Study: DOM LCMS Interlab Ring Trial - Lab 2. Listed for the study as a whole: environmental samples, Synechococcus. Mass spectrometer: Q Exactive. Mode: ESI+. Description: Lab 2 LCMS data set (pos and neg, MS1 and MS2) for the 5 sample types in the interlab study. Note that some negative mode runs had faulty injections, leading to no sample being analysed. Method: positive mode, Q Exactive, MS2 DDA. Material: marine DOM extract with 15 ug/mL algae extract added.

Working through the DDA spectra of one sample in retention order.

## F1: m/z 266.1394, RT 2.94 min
72.0807:2
178.0858:2
188.1065:3
192.1016:5 <C11H14NO2+ loss of C3H6O2>
206.0810:3
206.1176:5 <C12H16NO2+ loss of C2H4O2>
216.1018:4
220.0967:3
220.1331:5 <C13H18NO2+ loss of CH2O2>
234.0758:3
234.1125:13 <C13H16NO3+ loss of CH4O>
248.0910:5
248.1284:100 <C14H18NO3+ loss of H2O>
248.1640:2
252.0872:4
266.1391:72 <C14H20NO4+ (precursor)>
Result: Ion formula C14H20NO4+; adduct and structure open.

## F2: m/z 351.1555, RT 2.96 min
99.0445:2 <C5H7O2+>
110.0603:2 <C6H8NO+>
111.0440:2 <C6H7O2+>
113.0599:2 <C6H9O2+>
120.0809:4 <C8H10N+>
121.0649:2 <C8H9O+>
124.0760:2 <C7H10NO+>
138.0914:2 <C8H12NO+>
232.0968:2 <C13H14NO3+ loss of C4H9NO3>
246.1133:2 <C14H16NO3+ loss of C3H7NO3>
261.1218:2
273.0878:2 <C14H13N2O4+ loss of C3H10O2>
273.1222:4 <C12H19NO6+•>
277.1170:3
287.1000:3
287.1365:2 <C13H21NO6+•>
288.1243:3 <C16H18NO4+ loss of CH5NO2>
289.1542:3 <C16H21N2O3+ loss of CH2O3>
290.1398:2 <C16H20NO4+ loss of CH3NO2>
291.1000:2
291.1339:7 <C15H19N2O4+ loss of C2H4O2>
292.1165:3
301.1193:5 <C16H17N2O4+ loss of CH6O2>
305.1123:3 <C15H17N2O5+ loss of C2H6O>
305.1500:5 <C16H21N2O4+ loss of CH2O2>
307.1674:3
310.1273:4
315.1328:3
316.1183:2 <C17H18NO5+ loss of H2O + NH3>
319.0932:3
319.1289:18 <C16H19N2O5+ loss of CH4O>
333.1075:5
333.1450:22 <C17H21N2O5+ loss of H2O>
333.1834:3
334.1297:6 <C17H20NO6+ loss of NH3>
351.1559:100 <C17H23N2O6+ (precursor)>
Result: Ion formula probably C17H23N2O6+.

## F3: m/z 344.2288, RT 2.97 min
87.0443:3
89.0599:100 <C4H9O2+>
107.0706:4
133.0859:62 <C6H13O3+>
177.1120:16 <C8H17O4+ loss of C6H17NO4>
239.1491:3
283.1754:3
327.2015:36 <C14H31O8+ loss of NH3>
Result: C14H30O8, seen as [M+NH4]+; assigned to heptaethylene glycol, OCCOCCOCCOCCOCCOCCOCCO. Likely class: Organooxygen compounds.
Chance of each structure for C14H30O8 [M+NH4]+: heptaethylene glycol, OCCOCCOCCOCCOCCOCCOCCO, p=0.96; other, p=0.04

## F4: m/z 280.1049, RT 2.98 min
71.0495:2
91.0555:3
111.0443:4 <C6H7O2+ loss of C5H7N5O2>
113.0237:11 <C5H5O3+ loss of C6H9N5O>
136.0618:38 <C5H6N5+ loss of C6H8O4>
145.0503:3
160.0622:3
163.0869:3
164.0910:4
174.0902:3
178.1588:4
180.1382:2
188.0566:84 <C8H6N5O+ loss of C3H8O3>
188.1071:2
192.1016:2
202.0863:4
206.0669:13 <C8H8N5O2+ loss of C3H6O2>
206.1179:3
206.1540:5
212.1281:5
220.0829:41 <C9H10N5O2+ loss of C2H4O2>
220.1327:3
230.0815:4
234.1117:4
234.1490:2
239.1401:2
244.1329:3
248.0735:6
248.0907:14
248.1306:4
248.1656:3
262.1061:12
262.1429:7
262.1792:5
263.1388:2
280.1035:100 <C11H14N5O4+ (precursor)>
Result: Likely formula C11H13N5O4 ([M+H]+, ion C11H14N5O4+). Likely class: Carboxylic acids and derivatives.
Chance of each structure for C11H13N5O4 [M+H]+: COC(=O)CC(Nc1ncnc2nc[nH]c12)C(=O)OC (in silico), p=0.17; other, p=0.83

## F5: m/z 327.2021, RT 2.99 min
87.0443:2
89.0599:100 <C4H9O2+>
107.0706:4 <C4H11O3+>
133.0860:53 <C6H13O3+ loss of C8H18O5>
177.1122:11 <C8H17O4+ loss of C6H14O4>
283.1754:2
327.2012:14 <C14H31O8+ (precursor)>
Result: Ion formula C14H31O8+; adduct and structure open. Likely class: Organooxygen compounds. Possibly an in-source product of F3.

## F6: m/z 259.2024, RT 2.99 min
69.0699:10 <C5H9+ loss of C8H18N2O3>
79.0543:2
96.0810:4 <C6H10N+ loss of C7H17NO3>
97.0652:4 <C6H9O+ loss of C7H18N2O2>
114.0916:53 <C6H12NO+ loss of C7H15NO2>
129.0910:13 <C7H13O2+ loss of C6H14N2O>
146.1177:34 <C7H16NO2+ loss of C6H11NO>
227.1755:6 <C12H23N2O2+ loss of CH4O>
241.1915:3 <C13H25N2O2+ loss of H2O>
242.1753:68 <C13H24NO3+ loss of NH3>
259.2021:100 <C13H27N2O3+ (precursor)>
Result: Likely formula C13H26N2O3 ([M+H]+, ion C13H27N2O3+). Likely class: Fatty Acyls.
Chance of each structure for C13H26N2O3 [M+H]+: methyl 6-(6-aminohexanoylamino)hexanoate, COC(=O)CCCCCNC(=O)CCCCCN (in silico), p=0.21; other, p=0.79

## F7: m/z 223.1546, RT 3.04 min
55.0545:8 <C4H7+ loss of C6H16O5>
57.0337:3
59.0494:100 <C3H7O+ loss of C7H16O4>
69.0699:2
71.0491:2
73.0285:2
81.0700:9 <C6H9+ loss of C4H14O5>
87.0443:3
89.0599:55 <C4H9O2+ loss of C6H14O3>
95.0858:8 <C7H11+ loss of C3H12O5>
99.0807:2
103.0757:19 <C5H11O2+ loss of C5H12O3>
107.0706:9 <C4H11O3+ loss of C6H12O2>
107.0856:3
117.0547:3
117.0912:7 <C6H13O2+ loss of C4H10O3>
123.0806:7
135.0806:2
143.1069:2
147.1018:6 <C7H15O3+ loss of C3H8O2>
161.0963:2
163.0748:4
165.1270:8
177.0891:2
182.1176:2
205.0981:16
205.1351:3
Result: Likely formula C10H22O5 ([M+H]+, ion C10H23O5+).

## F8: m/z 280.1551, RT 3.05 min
91.0545:2 <C7H7+ loss of C8H15NO4>
111.0442:2 <C6H7O2+ loss of C9H15NO2>
113.0237:2 <C5H5O3+ loss of C10H17NO>
122.0965:2 <C8H12N+ loss of C7H10O4>
136.0616:4 <C4H10NO4+ loss of C11H12>
148.1116:2 <C10H14N+ loss of C5H8O4>
159.1168:2 <C12H15+ loss of C3H7NO4>
160.0753:3 <C10H10NO+ loss of C5H12O3>
167.0815:2
174.0911:3 <C11H12NO+ loss of C4H10O3>
174.1278:5 <C12H16N+ loss of C3H6O4>
175.0990:4 <C11H13NO+•>
176.1068:3 <C11H14NO+ loss of C4H8O3>
180.1380:3 <C11H18NO+ loss of C4H4O3>
188.0564:12
192.1012:3 <C11H14NO2+ loss of C4H8O2>
194.1170:2 <C11H16NO2+ loss of C4H6O2>
202.0862:3 <C12H12NO2+ loss of C3H10O2>
202.1224:12 <C13H16NO+ loss of C2H6O3>
206.1176:3 <C12H16NO2+ loss of C3H6O2>
212.1283:5 <C11H18NO3+ loss of C4H4O>
220.0797:4
220.0984:2
220.1331:10 <C13H18NO2+ loss of C2H4O2>
221.0808:15 <C12H13O4+ loss of C3H9N>
230.0810:2
230.1181:3 <C14H16NO2+ loss of CH6O2>
234.1120:4 <C13H16NO3+ loss of C2H6O>
234.1489:5 <C14H20NO2+ loss of CH2O2>
248.0907:6
248.1294:7 <C14H18NO3+ loss of CH4O>
262.1078:8
262.1441:15 <C15H20NO3+ loss of H2O>
262.1806:3
263.1395:2
280.1552:100 <C15H22NO4+ (precursor)>
Result: Ion formula C15H22NO4+; adduct and structure open.

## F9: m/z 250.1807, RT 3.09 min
58.0654:2 <C3H8N+ loss of C12H16O2>
83.0858:1 <C6H11+ loss of C9H13NO2>
91.0545:16 <C7H7+ loss of C8H17NO2>
101.0601:1 <C5H9O2+ loss of C10H15N>
107.0857:1 <C8H11+ loss of C7H13NO2>
113.0599:1 <C6H9O2+ loss of C9H15N>
121.1013:1 <C9H13+ loss of C6H11NO2>
122.0967:2 <C8H12N+ loss of C7H12O2>
138.0551:1 <C7H8NO2+ loss of C8H16>
141.0548:1
148.0754:1 <C9H10NO+ loss of C6H14O>
150.0915:1 <C9H12NO+ loss of C6H12O>
155.0704:1
158.1176:6 <C8H16NO2+ loss of C7H8>
162.0911:1 <C10H12NO+ loss of C5H12O>
174.0910:1
176.0702:1
176.1072:1 <C11H14NO+ loss of C4H10O>
183.0649:2
190.0859:2
190.1229:1 <C12H16NO+ loss of C3H8O>
200.0703:1
204.1012:2
204.1383:1 <C13H18NO+ loss of C2H6O>
206.1187:1 <C12H16NO2+ loss of C3H8>
215.0912:1
218.0811:3
218.1182:3
218.1542:1 <C14H20NO+ loss of CH4O>
222.1135:1
232.0758:1
232.0958:4
232.1334:4
232.1686:2
233.1006:1
250.1805:100 <C15H24NO2+ (precursor)>
Result: Ion formula C15H24NO2+; adduct and structure open.
Chance of each structure: C[N+](C)(CCCCCC(=O)O)Cc1ccccc1 as [M]+ (in silico), p=0.09; 8-(benzylamino)octanoic acid, O=C(O)CCCCCCCNCc1ccccc1 as [M+H]+, p=0.03; other, p=0.88

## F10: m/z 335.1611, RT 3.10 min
70.0651:1 <C4H8N+>
85.0283:1 <C4H5O2+>
99.0446:1 <C5H7O2+>
107.0860:1 <C8H11+>
109.0651:1 <C7H9O+>
110.0602:1 <C6H8NO+>
113.0598:1 <C6H9O2+>
123.0806:1
124.0760:2 <C7H10NO+>
152.0707:1 <C8H10NO2+ loss of C9H13NO3>
173.0956:1 <C12H13O+ loss of C5H10N2O4>
201.0903:1 <C13H13O2+ loss of C4H10N2O3>
216.1020:1 <C13H14NO2+ loss of C4H9NO3>
257.0912:1
258.1130:1 <C15H16NO3+ loss of C2H7NO2>
261.1219:2
271.1086:3 <C15H15N2O3+ loss of C2H8O2>
275.1029:5 <C14H15N2O4+ loss of C3H8O>
275.1391:3 <C15H19N2O3+ loss of C2H4O2>
285.1235:2 <C16H17N2O3+ loss of CH6O2>
289.1157:2
289.1530:2
290.1013:1
290.1387:1 <C16H20NO4+ loss of CH3NO>
291.1347:1 <C15H19N2O4+ loss of C2H4O>
294.1351:2 <C15H20NO5+ loss of C2H3N>
299.1009:1
299.1388:1 <C17H19N2O3+ loss of 2 H2O>
303.0967:3
303.1343:10 <C16H19N2O4+ loss of CH4O>
303.1683:1
317.1125:5
317.1499:10 <C17H21N2O4+ loss of H2O>
317.1882:1
318.0988:1
335.1613:100 <C17H23N2O5+ (precursor)>
Result: Ion formula C17H23N2O5+; adduct and structure open.

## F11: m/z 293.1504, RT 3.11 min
99.0443:1
110.0605:1 <C6H8NO+ loss of C9H13NO3>
124.0760:1 <C7H10NO+ loss of C8H11NO3>
136.0750:1 <C8H10NO+ loss of C7H11NO3>
138.0915:1 <C8H12NO+ loss of C7H9NO3>
139.0866:1 <C7H11N2O+ loss of C8H10O3>
142.0862:2 <C7H12NO2+ loss of C8H9NO2>
146.0812:1 <C6H12NO3+ loss of C9H9NO>
147.0920:1 <C9H11N2+ loss of C6H10O4>
150.0917:1
152.0705:2 <C8H10NO2+ loss of C7H11NO2>
162.0914:2 <C10H12NO+ loss of C5H9NO3>
202.1241:1
205.0982:2 <C11H13N2O2+ loss of C4H8O2>
217.1333:2 <C13H17N2O+ loss of C2H4O3>
229.1353:3
230.1178:2 <C14H16NO2+ loss of CH5NO2>
230.1418:2
231.1507:1
233.0918:1 <C12H13N2O3+ loss of C3H8O>
233.1288:10 <C13H17N2O2+ loss of C2H4O2>
234.1128:3 <C13H16NO3+ loss of C2H5NO>
243.1135:2 <C14H15N2O2+ loss of CH6O2>
247.1454:2 <C14H19N2O2+ loss of CH2O2>
248.1285:2 <C14H18NO3+ loss of CH3NO>
249.1597:2 <C14H21N2O2+ loss of CO2>
257.1291:2 <C15H17N2O2+ loss of 2 H2O>
258.1134:2 <C15H16NO3+ loss of H2O + NH3>
261.0884:2
261.1239:11 <C14H17N2O3+ loss of CH4O>
264.1229:2 <C14H18NO4+ loss of CH3N>
275.1033:3
275.1390:25 <C15H19N2O3+ loss of H2O>
276.0883:1
276.1234:4 <C15H18NO4+ loss of NH3>
293.1508:100 <C15H21N2O4+ (precursor)>
Result: Ion formula C15H21N2O4+; adduct and structure open.

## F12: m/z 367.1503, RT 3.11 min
111.0443:5 <C6H7O2+>
121.0650:5 <C8H9O+>
124.0759:7 <C7H10NO+>
162.1278:5 <C11H16N+>
164.0705:11 <C9H10NO2+>
182.0811:8 <C9H12NO3+ loss of C8H11NO4>
187.1113:5 <C13H15O+ loss of C4H8N2O6>
196.0970:4 <C10H14NO3+ loss of C7H9NO4>
243.1024:5 <C15H15O3+ loss of C2H8N2O4>
246.1119:4 <C14H16NO3+ loss of C3H7NO4>
261.1204:5
262.1087:7 <C14H16NO4+ loss of C3H7NO3>
275.1001:4
285.1134:5
289.1153:11 <C12H19NO7+•>
290.1013:6
293.1132:7 <C14H17N2O5+ loss of C3H6O2>
303.0916:4
303.1310:7 <C13H21NO7+•>
304.1188:6 <C16H18NO5+ loss of CH5NO2>
305.1465:6
307.1284:15 <C15H19N2O5+ loss of C2H4O2>
317.1133:19 <C16H17N2O5+ loss of CH6O2>
321.1426:11
322.1298:5 <C16H20NO6+ loss of CH3NO>
326.1244:6 <C15H20NO7+ loss of C2H3N>
331.1258:11
332.1145:9 <C17H18NO6+ loss of H2O + NH3>
335.1238:34 <C16H19N2O6+ loss of CH4O>
335.1614:9
349.0995:8
349.1393:47 <C17H21N2O6+ loss of H2O>
349.1771:13
350.1227:20 <C17H20NO7+ loss of NH3>
350.1631:6
367.1489:100 <C17H23N2O7+ (precursor)>
Result: Ion formula C17H23N2O7+; adduct and structure open.

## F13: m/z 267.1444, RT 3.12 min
57.0338:5
59.0494:27 <C3H7O+>
75.0442:3
87.0443:3 <C4H7O2+ loss of C7H16O5>
89.0599:22 <C4H9O2+ loss of C7H14O5>
103.0394:2 <C4H7O3+ loss of C7H16O4>
115.0756:3
117.0548:100 <C5H9O3+ loss of C6H14O4>
131.0703:2
133.0859:14 <C6H13O3+ loss of C5H10O4>
161.0807:4 <C7H13O4+ loss of C4H10O3>
235.1088:4
249.1279:5
250.1071:4
Result: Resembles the [M+H]+ spectrum of 2,5,8,11,14-Pentaoxahexadecan-16-ol (COCCOCCOCCOCCOCCO, m/z 253.1646); the precursor differs by +O -H2. Ion C11H23O7+, neutral C11H22O7. Treat the relationship as a lead only.

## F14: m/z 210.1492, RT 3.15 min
57.0338:5 <C3H5O+ loss of C9H15NO>
59.0494:58 <C3H7O+ loss of C9H13NO>
93.0703:2
95.0494:2
100.0760:3 <C5H10NO+ loss of C7H10O>
105.0703:2
107.0859:2
109.0651:6 <C7H9O+ loss of C5H11NO>
111.0444:5 <C6H7O2+ loss of C6H13N>
117.0912:20 <C6H13O2+ loss of C6H7N>
122.0601:1
123.0805:3
146.0302:2
150.0550:2
150.0912:6 <C9H12NO+ loss of C3H8O>
150.1276:3 <C10H16N+ loss of C2H4O2>
151.0753:7 <C9H11O2+ loss of C3H9N>
164.0708:1
164.1068:2 <C10H14NO+ loss of C2H6O>
164.1434:2
165.0907:1
166.0502:3
168.0652:2
168.1018:6 <C9H14NO2+ loss of C3H6>
169.0495:5
169.0860:3
175.1327:2
178.0864:10
178.1223:3 <C11H16NO+ loss of CH4O>
182.1171:2
192.0793:3
192.1014:6
192.1380:9 <C12H18NO+ loss of H2O>
193.0857:2
193.1430:6
210.1486:100 <C12H20NO2+ (precursor)>
Result: Ion formula C12H20NO2+; adduct and structure open.

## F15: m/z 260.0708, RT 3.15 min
54.0342:3 <C3H4N+>
59.0606:3 <C2H7N2+>
94.0290:2
95.0607:28 <C5H7N2+ loss of C4H7NO4S>
102.0553:6 <C4H8NO2+ loss of C5H6N2O2S>
109.0651:1
109.0763:6 <C6H9N2+ loss of C3H5NO4S>
111.0556:21 <C5H7N2O+ loss of C4H7NO3S>
123.0806:1
126.0549:1
135.0791:2
136.0868:3 <C7H10N3+ loss of C2H4O4S>
137.0953:2
152.0819:10 <C7H10N3O+ loss of C2H4O3S>
159.0223:2 <C5H7N2O2S+ loss of C4H7NO2>
179.1063:1
196.1084:2 <C9H14N3O2+ loss of O2S>
200.0487:53 <C7H10N3O2S+ loss of C2H4O2>
200.0875:2
207.1016:1
225.1128:2
225.1484:2
228.0871:1
232.0761:3 <C8H14N3O3S+ loss of CO>
242.0795:1
243.0876:1
243.1236:1
260.0703:100 <C9H14N3O4S+ (precursor)>
Result: Likely formula C9H13N3O4S ([M+H]+, ion C9H14N3O4S+). Likely class: Carboxylic acids and derivatives.

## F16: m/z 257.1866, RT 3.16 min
100.1124:100 <C6H14N+ loss of C7H11NO3>
130.0863:18 <C6H12NO2+ loss of C7H13NO>
257.1871:13 <C13H25N2O3+ (precursor)>
Result: Likely formula C13H24N2O3 ([M+H]+, ion C13H25N2O3+). Likely class: Carboxylic acids and derivatives.
Chance of each structure for C13H24N2O3 [M+H]+: CCC(C)C(NC)C(=O)N1CCCC1C(=O)OC (in silico), p=0.12; other, p=0.88

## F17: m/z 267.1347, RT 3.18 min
57.0338:4 <C3H5O+>
59.0494:12 <C3H7O+>
60.0446:23 <C2H6NO+>
70.0288:3
71.0493:4
75.0442:2
87.0557:3
89.0598:9 <C4H9O2+ loss of C9H10N2O2>
98.9845:2
105.0701:2
117.0548:36 <C5H9O3+ loss of C8H10N2O>
119.0857:4
120.0809:66 <C8H10N+ loss of C5H9NO4>
121.0649:3
121.1015:2
133.0859:6 <C6H13O3+ loss of C7H6N2O>
147.0807:2
161.0960:3
162.0911:5 <C10H12NO+ loss of C3H7NO3>
163.0753:5 <C10H11O2+ loss of C3H8N2O2>
163.1118:24 <C11H15O+ loss of C2H4N2O3>
165.1026:3
175.0744:3
180.1018:100 <C10H14NO2+ loss of C3H5NO2>
204.1018:2
206.1178:2
207.1131:30 <C11H15N2O2+ loss of C2H4O2>
208.0970:3
221.1304:4
222.1126:4
232.0965:2
235.1095:10
249.1268:14
249.1599:2
250.1067:8 <C13H16NO4+ loss of NH3>
267.1348:59 <C13H19N2O4+ (precursor)>
Result: Ion formula C13H19N2O4+; adduct and structure open. Likely class: Carboxylic acids and derivatives.

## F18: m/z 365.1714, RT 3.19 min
83.0493:1 <C5H7O+>
124.0757:2 <C7H10NO+>
125.0599:1 <C7H9O2+>
136.0754:1 <C8H10NO+>
157.1020:1 <C12H13+>
164.0709:2 <C9H10NO2+>
180.1018:1 <C10H14NO2+ loss of C8H11NO4>
182.0810:1 <C9H12NO3+ loss of C9H13NO3>
194.0809:1 <C10H12NO3+ loss of C8H13NO3>
199.1109:2
213.0913:1 <C14H13O2+ loss of C4H12N2O4>
273.1229:3 <C15H17N2O3+ loss of C3H8O3>
287.1012:2
287.1385:5 <C16H19N2O3+ loss of C2H6O3>
291.1343:3 <C15H19N2O4+ loss of C3H6O2>
291.2073:2
301.1150:3
303.1314:2
303.1710:2 <C17H23N2O3+ loss of CH2O3>
305.1136:4 <C15H17N2O5+ loss of C3H8O>
305.1502:5 <C16H21N2O4+ loss of C2H4O2>
306.1347:1 <C16H20NO5+ loss of C2H5NO>
315.0960:2
315.1343:6 <C17H19N2O4+ loss of CH6O2>
319.1260:4
319.1659:3 <C17H23N2O4+ loss of CH2O2>
324.1457:3 <C16H22NO6+ loss of C2H3N>
329.1102:2
333.1076:6
333.1451:22 <C17H21N2O5+ loss of CH4O>
333.1848:2
347.1222:10
347.1609:17 <C18H23N2O5+ loss of H2O>
348.1089:1
348.1498:5
365.1717:100 <C18H25N2O6+ (precursor)>
Result: Ion formula C18H25N2O6+; adduct and structure open.
